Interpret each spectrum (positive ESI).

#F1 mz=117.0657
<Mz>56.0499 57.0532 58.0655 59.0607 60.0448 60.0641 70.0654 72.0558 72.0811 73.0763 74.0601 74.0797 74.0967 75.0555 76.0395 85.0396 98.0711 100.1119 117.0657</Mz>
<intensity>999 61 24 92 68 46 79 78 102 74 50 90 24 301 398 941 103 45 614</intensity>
<label>"C3H6N+ (loss of CH3NO2)" "" "" "C2H7N2+ (loss of C2H2O2)" "C2H6NO+ (loss of C2H3NO)" "" "" "" "" "C3H9N2+ (loss of CO2)" "C3H8NO+ (loss of HNCO)" "" "" "C2H7N2O+ (loss of C2H2O)" "C2H6NO2+ (loss of C2H3N)" "C3H5N2O+ (loss of CH4O)" "" "" "C4H9N2O2+ (precursor)"</label>
Annotation: Composition C4H9N2O2+; not identified further. Observed at 12.8 min.

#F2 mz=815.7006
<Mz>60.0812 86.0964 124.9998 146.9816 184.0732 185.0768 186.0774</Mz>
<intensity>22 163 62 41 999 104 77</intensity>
<label>"" "C5H12N+" "C2H6O4P+" "" "C5H15NO4P+" "" ""</label>
Annotation: [M+H]+ of SM 42:1;O2, C47H95N2O6P. Observed at 9.8 min.

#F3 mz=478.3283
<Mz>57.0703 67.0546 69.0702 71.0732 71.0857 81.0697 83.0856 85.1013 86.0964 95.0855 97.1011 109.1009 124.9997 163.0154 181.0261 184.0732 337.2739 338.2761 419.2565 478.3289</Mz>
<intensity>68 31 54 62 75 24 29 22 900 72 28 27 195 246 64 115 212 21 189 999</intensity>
<label>"C4H9+" "" "C5H9+" "" "C5H11+" "" "" "" "C5H12N+" "C7H11+" "" "" "C2H6O4P+" "C5H8O4P+" "C5H10O5P+" "C5H15NO4P+" "C21H37O3+" "" "C21H40O6P+ (loss of C3H9N)" "C24H49NO6P+ (precursor)"</label>
Annotation: [M+H-H2O]+ of LPC 16:0, C24H50NO7P. Observed at 13.0 min.

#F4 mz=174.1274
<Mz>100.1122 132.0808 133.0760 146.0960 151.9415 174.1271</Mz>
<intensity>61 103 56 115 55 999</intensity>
<label>"" "C9H10N+ (loss of C3H6)" "" "C10H12N+ (loss of C2H4)" "" "C12H16N+ (precursor)"</label>
Annotation: C12H16N+; most likely C12H15N as [M+H]+. No structure assigned. Observed at 10.1 min.
Possible structures for C12H15N [M+H]+ (probability): Julolidine, c1cc2c3c(c1)CCCN3CCC2 (0.40); 2,3,3a,4,5,6-hexahydro-1H-benzo[de]quinoline, c1cc2c3c(c1)NCCC3CCC2 (0.06); 2,3,4,7,8,9-hexahydro-1H-cyclopenta[f]quinoline, c1cc2c(c3c1CCC3)CCCN2 (0.05); something else (0.49)

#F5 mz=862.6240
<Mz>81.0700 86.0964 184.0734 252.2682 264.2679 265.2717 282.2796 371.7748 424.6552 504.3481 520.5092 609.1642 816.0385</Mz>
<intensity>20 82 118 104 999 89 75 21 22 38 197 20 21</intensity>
<label>"" "C5H12N+" "C9H12O4+•" "C17H34N+" "C18H34N+" "" "C18H36NO+" "" "" "" "C34H66NO2+" "" ""</label>
Annotation: C46H88NO13+; most likely C46H87NO13 as [M+H]+. No structure assigned. Likely class: Sphingolipids. Observed at 10.3 min.

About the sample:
Species: Homo sapiens
Mass spectrometer: Q Exactive
Sample: method: Kinetex 1.3 um C18; extract: 80% ethanol; material: serum (NIST SRM 1950); dose: dilution factor 25
Data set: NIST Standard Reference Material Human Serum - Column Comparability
Keywords: GNPS, NIST, Serum, Chromatography
MassIVE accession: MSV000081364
